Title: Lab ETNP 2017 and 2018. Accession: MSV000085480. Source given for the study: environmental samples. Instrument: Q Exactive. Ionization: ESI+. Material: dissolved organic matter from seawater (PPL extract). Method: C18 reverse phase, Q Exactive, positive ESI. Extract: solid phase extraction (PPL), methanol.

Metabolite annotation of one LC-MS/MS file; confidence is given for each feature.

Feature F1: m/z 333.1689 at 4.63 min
BIG PEAKS (above 50% of base peak): 333.1689 [C19H25O5+ precursor]
MID-SIZE PEAKS (10-50%): 105.0700 [C8H9+] 107.0856 [C8H11+] 119.0855 [C9H11+] 135.0804 [C9H11O+] 157.1012 [C12H13+] 171.1167 [C13H15+] 173.0961 [C12H13O+] 185.1320 [C14H17+] 199.1114 [C14H15O+] 213.1274 [C15H17O+] 227.1425 [C16H19O+] 241.1227 [C16H17O2+ (C3H8O3 lost)] 241.1590 [C17H21O+ (C2H4O4 lost)] 255.1382 [C17H19O2+ (C2H6O3 lost)] 259.1324 [C16H19O3+ (C3H6O2 lost)] 269.1536 [C18H21O2+ (CH2O2 + H2O lost)] 273.1490 [C17H21O3+ (C2H4O2 lost)] 287.1644 [C18H23O3+ (CH2O2 lost)] 297.1488 [C19H21O3+ (2 H2O lost)] 315.1592 [C19H23O4+ (H2O lost)] 315.1958
Interpretation: The ion is C19H25O5+.

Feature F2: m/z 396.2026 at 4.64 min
BIG PEAKS (above 50% of base peak): 333.1697 [C19H25O5+ (CH5NO2 lost)] 361.1647 [C20H25O6+ (H2O + NH3 lost)] 379.1750 [C20H27O7+ (NH3 lost)]
MID-SIZE PEAKS (10-50%): 157.1010 [C12H13+] 161.0960 [C11H13O+] 241.1227 255.1378 [C17H19O2+] 269.1542 [C18H21O2+] 273.1487 [C17H21O3+] 283.1332 [C18H19O3+] 287.1642 [C18H23O3+] 297.1484 [C19H21O3+ (CH9NO4 lost)] 301.1435 [C18H21O4+ (C2H9NO3 lost)] 315.1592 [C19H23O4+ (CH7NO3 lost)] 319.1535 [C18H23O5+ (C2H7NO2 lost)] 329.1384 [C19H21O5+ (CH9NO2 lost)] 343.1539 [C20H23O5+ (2 H2O + NH3 lost)] 343.1913 347.1491 [C19H23O6+ (CH7NO lost)] 361.1266 361.2023 396.2058 [C20H30NO7+ precursor]
Interpretation: Ion C20H30NO7+, likely [M+NH4]+ of C20H26O7; structure open.

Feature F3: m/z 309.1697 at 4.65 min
BIG PEAKS (above 50% of base peak): 119.0856 [C9H11+] 161.0960 [C11H13O+] 171.1168 [C13H15+] 189.0909 [C12H13O2+] 203.1066 [C13H15O2+] 217.1222 [C14H17O2+ (C3H8O3 lost)] 231.1019 [C14H15O3+ (C3H10O2 lost)] 231.1378 [C15H19O2+ (C2H6O3 lost)] 291.1595 [C17H23O4+ (H2O lost)] 309.1692 [C17H25O5+ precursor]
MID-SIZE PEAKS (10-50%): 133.1014 [C10H13+] 145.1012 [C11H13+] 157.1012 [C12H13+] 159.1170 [C12H15+] 175.1119 [C12H15O+] 185.1329 [C14H17+] 245.1539 [C16H21O2+ (CH2O2 + H2O lost)] 249.1111 [C14H17O4+ (C3H8O lost)] 249.1480 [C15H21O3+ (C2H4O2 lost)] 273.1485 [C17H21O3+ (2 H2O lost)] 277.1438 [C16H21O4+ (CH4O lost)] 291.1232
Interpretation: The ion is C17H25O5+.

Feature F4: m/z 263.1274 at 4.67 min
BIG PEAKS (above 50% of base peak): 203.1064 [C13H15O2+ (C2H4O2 lost)] 263.1275 [C15H19O4+ precursor]
MID-SIZE PEAKS (10-50%): 105.0700 [C8H9+] 107.0854 [C8H11+] 119.0856 [C9H11+] 133.1012 [C10H13+] 143.0857 [C11H11+] 145.1012 [C11H13+] 157.1012 [C12H13+] 161.0962 [C11H13O+] 171.1167 [C13H15+ (C2H4O4 lost)] 175.1116 [C12H15O+ (C3H4O3 lost)] 185.0963 [C13H13O+ (C2H6O3 lost)] 189.0907 [C12H13O2+ (C3H6O2 lost)] 189.1273 [C13H17O+ (C2H2O3 lost)] 199.1118 [C14H15O+ (CH2O2 + H2O lost)] 203.0700 [C12H11O3+ (C3H8O lost)] 203.1428 217.1222 [C14H17O2+ (CH2O2 lost)] 222.0489 245.1174 [C15H17O3+ (H2O lost)] 245.1538
Interpretation: The ion is C15H19O4+.

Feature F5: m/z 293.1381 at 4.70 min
BIG PEAKS (above 50% of base peak): 293.1374 [C16H21O5+ precursor]
MID-SIZE PEAKS (10-50%): 107.0855 [C8H11+] 119.0856 [C9H11+] 131.0856 [C10H11+] 133.1012 [C10H13+] 145.1012 [C11H13+] 159.0805 [C11H11O+] 159.1170 [C12H15+] 173.0961 [C12H13O+] 173.1325 [C13H17+] 187.1117 [C13H15O+] 201.0910 [C13H13O2+ (C3H8O3 lost)] 201.1272 [C14H17O+ (C2H4O4 lost)] 205.1221 [C13H17O2+ (C3H4O3 lost)] 215.1068 [C14H15O2+ (C2H6O3 lost)] 215.1425 [C15H19O+ (CH2O4 lost)] 229.1226 [C15H17O2+ (CH2O2 + H2O lost)] 233.1170 [C14H17O3+ (C2H4O2 lost)] 247.1329 [C15H19O3+ (CH2O2 lost)] 261.1117 [C15H17O4+ (CH4O lost)] 275.1280 [C16H19O4+ (H2O lost)] 275.1641
Interpretation: The ion is C16H21O5+.

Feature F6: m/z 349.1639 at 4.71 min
BIG PEAKS (above 50% of base peak): 349.1637 [C19H25O6+ precursor]
MID-SIZE PEAKS (10-50%): 93.0700 [C7H9+] 107.0855 [C8H11+] 119.0854 [C9H11+] 145.1012 [C11H13+] 157.1014 [C12H13+] 159.1169 [C12H15+] 171.1167 [C13H15+] 187.1120 [C13H15O+] 225.1273 [C16H17O+] 229.1226 [C15H17O2+] 243.1382 [C16H19O2+] 257.1539 [C17H21O2+ (C2H4O4 lost)] 271.1332 [C17H19O3+ (C2H6O3 lost)] 271.1692 [C18H23O2+ (CH2O4 lost)] 285.1490 [C18H21O3+ (CH2O2 + H2O lost)] 285.1849 289.1439 [C17H21O4+ (C2H4O2 lost)] 303.1591 [C18H23O4+ (CH2O2 lost)] 313.1434 [C19H21O4+ (2 H2O lost)] 331.1540 [C19H23O5+ (H2O lost)] 331.1909
Interpretation: The ion is C19H25O6+.

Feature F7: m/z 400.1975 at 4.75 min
BIG PEAKS (above 50% of base peak): 259.1332 [C16H19O3+] 287.1283 [C17H19O4+] 305.1385 [C17H21O5+ (C2H9NO3 lost)] 319.1540 [C18H23O5+ (CH7NO3 lost)] 333.1335 [C18H21O6+ (CH9NO2 lost)] 347.1855 351.1439 [C18H23O7+ (CH7NO lost)] 365.1593 [C19H25O7+ (H2O + NH3 lost)] 365.1970 383.1700 [C19H27O8+ (NH3 lost)]
MID-SIZE PEAKS (10-50%): 227.1077 245.1178 273.1128 [C16H17O4+] 287.1644 [C18H23O3+] 301.1439 [C18H21O4+ (CH9NO4 lost)] 315.1592 319.1909 323.1488 [C17H23O6+ (C2H7NO2 lost)] 333.1700 337.1648 [C18H25O6+ (CH5NO2 lost)] 347.1508 359.1468
Interpretation: Ion C19H30NO8+, likely [M+NH4]+ of C19H26O8; structure open.

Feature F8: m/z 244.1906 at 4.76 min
BIG PEAKS (above 50% of base peak): 226.1801 [C13H24NO2+ (H2O lost)]
MID-SIZE PEAKS (10-50%): 163.1480 [C12H19+ (CH7NO3 lost)] 180.1745 [C12H22N+ (CH2O2 + H2O lost)]
SMALL PEAKS (below 10%): 81.0700 [C6H9+] 83.0856 [C6H11+] 93.0698 95.0854 [C7H11+] 97.0647 97.1011 [C7H13+] 107.0854 [C8H11+] 111.0803 121.1011 [C9H13+] 124.1120 138.1276 173.1324 [C13H17+ (H9NO3 lost)] 181.1585 [C12H21O+ (CH5NO2 lost)] 198.1851 [C12H24NO+ (CH2O2 lost)] 208.1694 [C13H22NO+ (2 H2O lost)] 227.1641
Interpretation: Ion C13H26NO3+, likely [M+H]+ of C13H25NO3; structure open. Class: Fatty Acyls.
Chance of each structure for C13H25NO3 [M+H]+: 13-amino-13-oxotridecanoic acid, NC(=O)CCCCCCCCCCCC(=O)O (in silico), p=0.21; something else, p=0.79

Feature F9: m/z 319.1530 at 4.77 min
BIG PEAKS (above 50% of base peak): 319.1531 [C18H23O5+ precursor]
MID-SIZE PEAKS (10-50%): 105.0699 [C8H9+] 107.0854 [C8H11+] 119.0854 [C9H11+] 145.1010 [C11H13+] 157.1013 [C12H13+] 159.1167 [C12H15+] 171.1169 [C13H15+] 185.1327 [C14H17+] 199.1117 [C14H15O+] 199.1479 [C15H19+] 213.1274 [C15H17O+] 227.1431 [C16H19O+ (C2H4O4 lost)] 241.1226 [C16H17O2+ (C2H6O3 lost)] 245.1540 [C16H21O2+ (C2H2O3 lost)] 255.1390 [C17H19O2+ (CH2O2 + H2O lost)] 259.1331 [C16H19O3+ (C2H4O2 lost)] 273.1488 [C17H21O3+ (CH2O2 lost)] 273.1844 283.1694 301.1436 [C18H21O4+ (H2O lost)] 301.1800
Interpretation: The ion is C18H23O5+. May be an in-source fragment of F7.

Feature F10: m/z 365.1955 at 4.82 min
BIG PEAKS (above 50% of base peak): 287.1642 [C18H23O3+ (C2H6O3 lost)] 301.1799 [C19H25O3+ (CH2O2 + H2O lost)] 347.1482 347.1860 [C20H27O5+ (H2O lost)] 365.1961 [C20H29O6+ precursor]
MID-SIZE PEAKS (10-50%): 107.0856 [C8H11+] 119.0858 [C9H11+] 145.1011 [C11H13+] 157.1012 [C12H13+] 159.1169 [C12H15+] 171.1169 [C13H15+] 199.1118 [C14H15O+] 203.1065 [C13H15O2+] 213.1273 [C15H17O+] 227.1426 [C16H19O+] 241.1225 269.1534 [C18H21O2+ (C2H8O4 lost)] 273.1490 [C17H21O3+ (C3H8O3 lost)] 283.1697 [C19H23O2+ (CH6O4 lost)] 287.1281 [C17H19O4+ (C3H10O2 lost)] 319.1543 [C18H23O5+ (C2H6O lost)] 329.1746 [C20H25O4+ (2 H2O lost)]
Interpretation: Ion C20H29O6+, likely [M+H]+ of C20H28O6; structure open.

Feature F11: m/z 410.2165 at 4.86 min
BIG PEAKS (above 50% of base peak): 375.1809 [C21H27O6+ (H2O + NH3 lost)] 410.2155 [C21H32NO7+ precursor]
MID-SIZE PEAKS (10-50%): 93.0699 [C7H9+] 109.0647 [C7H9O+] 135.0805 [C9H11O+] 171.1173 [C13H15+] 173.0964 [C12H13O+] 208.1699 [C13H22NO+] 255.1385 269.1547 [C18H21O2+] 287.1638 [C18H23O3+] 297.1492 [C19H21O3+] 311.1644 [C20H23O3+ (CH9NO4 lost)] 315.1592 [C19H23O4+ (C2H9NO3 lost)] 329.1739 [C20H25O4+ (CH7NO3 lost)] 333.1326 [C18H21O6+ (C3H11NO lost)] 343.1541 [C20H23O5+ (CH9NO2 lost)] 347.1859 [C20H27O5+ (CH5NO2 lost)] 357.1700 [C21H25O5+ (2 H2O + NH3 lost)] 361.1653 [C20H25O6+ (CH7NO lost)] 393.1523 393.1939
Interpretation: The ion is C21H32NO7+.

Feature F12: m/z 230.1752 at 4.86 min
BIG PEAKS (above 50% of base peak): 198.1487 [C11H20NO2+ (CH4O lost)]
MID-SIZE PEAKS (10-50%): 135.1167 [C10H15+ (C2H9NO3 lost)] 152.1433 [C10H18N+ (C2H6O3 lost)] 153.1273 [C10H17O+ (C2H7NO2 lost)]
SMALL PEAKS (below 10%): 79.0544 81.0700 [C6H9+] 83.0856 [C6H11+] 93.0699 [C7H9+] 95.0855 [C7H11+] 97.0648 [C6H9O+] 97.1012 [C7H13+] 107.0855 [C8H11+] 109.1012 111.0804 [C7H11O+] 111.1168 [C8H15+] 121.1011 [C9H13+] 145.1011 163.1117 [C11H15O+ (CH9NO2 lost)] 170.1539 [C10H20NO+ (C2H4O2 lost)] 177.1637 180.1381 [C11H18NO+ (CH6O2 lost)] 195.1743
Interpretation: Ion C12H24NO3+, likely [M+H]+ of C12H23NO3; structure open. Class: Fatty Acyls.

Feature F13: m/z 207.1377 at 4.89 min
BIG PEAKS (above 50% of base peak): 147.1168 [C11H15+ (C2H4O2 lost)] 151.0754 [C9H11O2+ (C4H8 lost)] 165.1274 [C11H17O+ (C2H2O lost)] 189.1273 [C13H17O+ (H2O lost)] 207.1379 [C13H19O2+ precursor]
MID-SIZE PEAKS (10-50%): 93.0699 [C7H9+] 105.0699 [C8H9+] 107.0855 [C8H11+] 109.0649 [C7H9O+ (C6H10O lost)] 109.1012 [C8H13+ (C5H6O2 lost)] 119.0856 [C9H11+ (C4H8O2 lost)] 121.1012 [C9H13+ (C4H6O2 lost)] 123.0804 [C8H11O+ (C5H8O lost)] 133.1012 [C10H13+ (C3H6O2 lost)] 139.1118 [C9H15O+ (C4H4O lost)] 147.0804 [C10H11O+ (C3H8O lost)] 149.0961 [C10H13O+ (C3H6O lost)] 161.0961 [C11H13O+ (C2H6O lost)] 161.1325 [C12H17+ (CH2O2 lost)] 165.0911 [C10H13O2+ (C3H6 lost)] 171.1167 [C13H15+ (2 H2O lost)] 179.1429 [C12H19O+ (CO lost)]
Interpretation: The ion is C13H19O2+.

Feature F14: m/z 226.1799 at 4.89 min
BIG PEAKS (above 50% of base peak): 208.1697 [C13H22NO+ (H2O lost)] 226.1803 [C13H24NO2+ precursor]
MID-SIZE PEAKS (10-50%): 180.1747 [C12H22N+ (CH2O2 lost)]
SMALL PEAKS (below 10%): 81.0701 83.0856 [C6H11+] 93.0699 95.0856 [C7H11+] 107.0853 109.0648 109.1014 110.0967 [C7H12N+] 121.1009 123.0805 137.1325 138.0911 [C8H12NO+ (C5H12O lost)] 153.0913 162.0071 165.1273 198.1852 [C12H24NO+ (CO lost)]
Interpretation: Ion C13H24NO2+, likely [M+H]+ of C13H23NO2; structure open.

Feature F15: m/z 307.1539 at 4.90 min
BIG PEAKS (above 50% of base peak): 121.1012 [C9H13+] 307.1529 [C17H23O5+ precursor]
MID-SIZE PEAKS (10-50%): 93.0699 [C7H9+] 105.0700 [C8H9+] 107.0855 [C8H11+] 119.0856 [C9H11+] 133.1012 [C10H13+] 139.1117 [C9H15O+] 145.1012 [C11H13+] 159.1169 [C12H15+] 173.0960 [C12H13O+] 173.1325 [C13H17+] 187.1116 [C13H15O+] 201.1273 [C14H17O+] 219.1382 [C14H19O2+ (C3H4O3 lost)] 229.1224 [C15H17O2+ (C2H6O3 lost)] 243.1381 [C16H19O2+ (CH2O2 + H2O lost)] 247.1326 [C15H19O3+ (C2H4O2 lost)] 261.1485 [C16H21O3+ (CH2O2 lost)] 275.1281 [C16H19O4+ (CH4O lost)] 289.1432 [C17H21O4+ (H2O lost)] 289.1794
Interpretation: The ion is C17H23O5+.

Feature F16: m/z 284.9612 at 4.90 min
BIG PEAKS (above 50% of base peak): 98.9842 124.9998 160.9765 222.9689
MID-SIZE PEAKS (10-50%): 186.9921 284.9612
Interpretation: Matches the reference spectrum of Tris(2-chloroethyl) phosphate. Formula C6H12Cl3O4P, ion [M+H]+, structure O=P(OCCCl)(OCCCl)OCCCl.

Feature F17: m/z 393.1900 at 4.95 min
BIG PEAKS (above 50% of base peak): 393.1893 [C21H29O7+ precursor]
MID-SIZE PEAKS (10-50%): 107.0858 [C8H11+] 109.0649 [C7H9O+] 119.0855 [C9H11+] 135.0806 [C9H11O+] 145.1012 [C11H13+] 157.1012 [C12H13+] 161.0965 [C11H13O+] 171.1169 [C13H15+] 173.0962 [C12H13O+] 213.1275 [C15H17O+] 227.1425 [C16H19O+] 241.1222 [C16H17O2+] 255.1376 [C17H19O2+] 269.1537 [C18H21O2+] 283.1331 [C18H19O3+] 297.1489 [C19H21O3+ (C2H8O4 lost)] 315.1594 [C19H23O4+ (C2H6O3 lost)] 329.1746 [C20H25O4+ (CH2O2 + H2O lost)] 343.1537 [C20H23O5+ (CH6O2 lost)] 357.1694 [C21H25O5+ (2 H2O lost)] 375.1810 [C21H27O6+ (H2O lost)]
Interpretation: Ion C21H29O7+, likely [M+H]+ of C21H28O7; structure open.

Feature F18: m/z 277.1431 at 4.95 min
BIG PEAKS (above 50% of base peak): 277.1430 [C16H21O4+ precursor]
MID-SIZE PEAKS (10-50%): 105.0699 [C8H9+] 107.0856 [C8H11+] 119.0854 [C9H11+] 143.0857 [C11H11+] 145.1013 [C11H13+] 157.1015 [C12H13+] 171.1169 [C13H15+] 175.1117 [C12H15O+] 185.0962 [C13H13O+ (C3H8O3 lost)] 185.1324 [C14H17+ (C2H4O4 lost)] 189.0911 [C12H13O2+ (C4H8O2 lost)] 189.1275 [C13H17O+ (C3H4O3 lost)] 199.1119 [C14H15O+ (C2H6O3 lost)] 203.1065 [C13H15O2+ (C3H6O2 lost)] 213.1276 [C15H17O+ (CH2O2 + H2O lost)] 217.0861 [C13H13O3+ (C3H8O lost)] 217.1222 [C14H17O2+ (C2H4O2 lost)] 231.1381 [C15H19O2+ (CH2O2 lost)] 245.1164 [C15H17O3+ (CH4O lost)] 259.1332 [C16H19O3+ (H2O lost)] 259.1694
Interpretation: The ion is C16H21O4+.

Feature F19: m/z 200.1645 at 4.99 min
BIG PEAKS (above 50% of base peak): 81.0700 [C6H9+] 95.0855 [C7H11+] 147.1168 [C11H15+ (2 H2O + NH3 lost)]
MID-SIZE PEAKS (10-50%): 85.0649 [C5H9O+] 91.0542 [C7H7+] 105.0699 [C8H9+ (C3H13NO2 lost)] 119.0856 [C9H11+ (C2H11NO2 lost)] 121.1012 [C9H13+ (C2H9NO2 lost)] 123.1168 [C9H15+ (C2H7NO2 lost)] 165.1275 [C11H17O+ (H2O + NH3 lost)] 183.1380 [C11H19O2+ (NH3 lost)]
SMALL PEAKS (below 10%): 79.0544 [C6H7+] 83.0493 83.0857 [C6H11+] 93.0699 [C7H9+] 97.0648 [C6H9O+] 99.0804 [C6H11O+] 107.0855 [C8H11+ (C3H11NO2 lost)] 123.0805 135.1168 137.1325 [C10H17+ (CH5NO2 lost)] 200.1646 [C11H22NO2+ precursor]
Interpretation: The ion is C11H22NO2+.

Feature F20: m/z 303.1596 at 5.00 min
BIG PEAKS (above 50% of base peak): 285.1487 [C18H21O3+ (H2O lost)] 303.1586 [C18H23O4+ precursor]
MID-SIZE PEAKS (10-50%): 107.0858 [C8H11+] 119.0855 [C9H11+] 133.1013 [C10H13+] 143.0856 [C11H11+] 145.1012 [C11H13+] 157.1011 [C12H13+] 159.0804 [C11H11O+] 169.1011 [C13H13+] 171.1171 [C13H15+] 173.0963 [C12H13O+] 183.1169 [C14H15+] 187.1115 [C13H15O+] 197.1326 [C15H17+] 215.1425 [C15H19O+ (C3H4O3 lost)] 225.1282 [C16H17O+ (C2H6O3 lost)] 243.1382 [C16H19O2+ (C2H4O2 lost)] 247.0967 [C14H15O4+ (C4H8 lost)] 257.1542 [C17H21O2+ (CH2O2 lost)] 267.1383 [C18H19O2+ (2 H2O lost)] 285.1847
Interpretation: The ion is C18H23O4+.

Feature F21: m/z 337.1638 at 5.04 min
BIG PEAKS (above 50% of base peak): 235.1328 [C14H19O3+] 337.1625 [C18H25O6+ precursor]
MID-SIZE PEAKS (10-50%): 107.0854 [C8H11+] 109.0649 [C7H9O+] 119.0856 [C9H11+] 121.1012 [C9H13+] 133.1011 [C10H13+] 151.0753 [C9H11O2+] 157.1010 [C12H13+] 171.1167 [C13H15+] 185.1326 [C14H17+] 189.1271 [C13H17O+] 199.1115 [C14H15O+] 213.1273 [C15H17O+] 217.1224 [C14H17O2+] 231.1382 [C15H19O2+] 241.1223 [C16H17O2+ (C2H8O4 lost)] 259.1328 [C16H19O3+ (C2H6O3 lost)] 273.1485 [C17H21O3+ (CH2O2 + H2O lost)] 277.1436 [C16H21O4+ (C2H4O2 lost)] 319.1536 [C18H23O5+ (H2O lost)] 319.1905
Interpretation: The ion is C18H25O6+.

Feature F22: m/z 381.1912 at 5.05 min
BIG PEAKS (above 50% of base peak): 81.0700 [C6H9+] 93.0698 [C7H9+] 95.0856 [C7H11+] 105.0699 [C8H9+] 107.0854 [C8H11+] 109.0648 [C7H9O+] 119.0855 [C9H11+] 121.1011 [C9H13+] 123.0804 [C8H11O+] 131.0859 [C10H11+] 133.1010 [C10H13+] 159.1168 [C12H15+] 177.1271 [C12H17O+] 229.1226 [C15H17O2+] 243.1387 [C16H19O2+] 257.1534 [C17H21O2+] 285.1484 [C18H21O3+ (C2H8O4 lost)] 303.1586 [C18H23O4+ (C2H6O3 lost)] 345.1695 [C20H25O5+ (2 H2O lost)] 363.1800 [C20H27O6+ (H2O lost)] 381.1897 [C20H29O7+ precursor]
MID-SIZE PEAKS (10-50%): 331.1540 [C19H23O5+ (CH6O2 lost)]
Interpretation: The ion is C20H29O7+.

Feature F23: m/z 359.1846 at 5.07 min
BIG PEAKS (above 50% of base peak): 359.1838 [C21H27O5+ precursor]
MID-SIZE PEAKS (10-50%): 107.0856 [C8H11+] 119.0855 [C9H11+] 133.1012 [C10H13+] 145.1012 [C11H13+] 157.1010 [C12H13+] 313.1794 [C20H25O3+ (CH2O2 lost)] 341.1747 [C21H25O4+ (H2O lost)]
SMALL PEAKS (below 10%): 81.0702 [C6H9+] 93.0699 [C7H9+] 95.0491 [C6H7O+] 95.0854 [C7H11+] 105.0701 [C8H9+] 109.0648 [C7H9O+] 109.1012 [C8H13+] 171.1168 [C13H15+] 189.0907 [C12H13O2+] 211.1128 [C15H15O+] 227.1076 [C15H15O2+] 253.1241 299.1633 [C19H23O3+ (C2H4O2 lost)] 313.1430 [C19H21O4+ (C2H6O lost)]
Interpretation: The ion is C21H27O5+.

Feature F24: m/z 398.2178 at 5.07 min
BIG PEAKS (above 50% of base peak): 349.1646 [C19H25O6+ (CH7NO lost)] 363.1801 [C20H27O6+ (H2O + NH3 lost)]
MID-SIZE PEAKS (10-50%): 107.0858 [C8H11+] 109.1011 [C8H13+] 119.0854 [C9H11+] 133.1013 [C10H13+] 173.0961 [C12H13O+] 229.1217 239.1431 [C17H19O+] 243.1367 257.1546 [C17H21O2+] 271.1323 [C17H19O3+] 285.1480 [C18H21O3+] 299.1640 [C19H23O3+ (CH9NO4 lost)] 303.1589 [C18H23O4+ (C2H9NO3 lost)] 313.1431 [C19H21O4+ (CH11NO3 lost)] 317.1744 [C19H25O4+ (CH7NO3 lost)] 321.1696 [C18H25O5+ (C2H7NO2 lost)] 331.1539 [C19H23O5+ (CH9NO2 lost)] 335.1856 [C19H27O5+ (CH5NO2 lost)] 345.1692 [C20H25O5+ (2 H2O + NH3 lost)] 381.1918 [C20H29O7+ (NH3 lost)]
Interpretation: Ion C20H32NO7+, likely [M+NH4]+ of C20H28O7; structure open.

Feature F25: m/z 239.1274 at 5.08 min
BIG PEAKS (above 50% of base peak): 179.1065 [C11H15O2+ (C2H4O2 lost)] 197.1170 [C11H17O3+ (C2H2O lost)] 239.1270 [C13H19O4+ precursor]
MID-SIZE PEAKS (10-50%): 83.0492 [C5H7O+] 105.0334 [C7H5O+] 105.0698 [C8H9+] 107.0855 [C8H11+] 109.1012 [C8H13+] 119.0854 [C9H11+] 121.1011 [C9H13+] 123.0803 [C8H11O+] 133.1010 [C10H13+] 151.1116 [C10H15O+ (C3H4O3 lost)] 153.0909 [C9H13O2+ (C4H6O2 lost)] 161.0959 [C11H13O+ (C2H6O3 lost)] 163.0752 [C10H11O2+ (C3H8O2 lost)] 165.0909 [C10H13O2+ (C3H6O2 lost)] 181.0858 [C10H13O3+ (C3H6O lost)] 193.1220 [C12H17O2+ (CH2O2 lost)] 207.1013 [C12H15O3+ (CH4O lost)] 221.1170 [C13H17O3+ (H2O lost)] 221.1526
Interpretation: Ion C13H19O4+, likely [M+H]+ of C13H18O4; structure open.
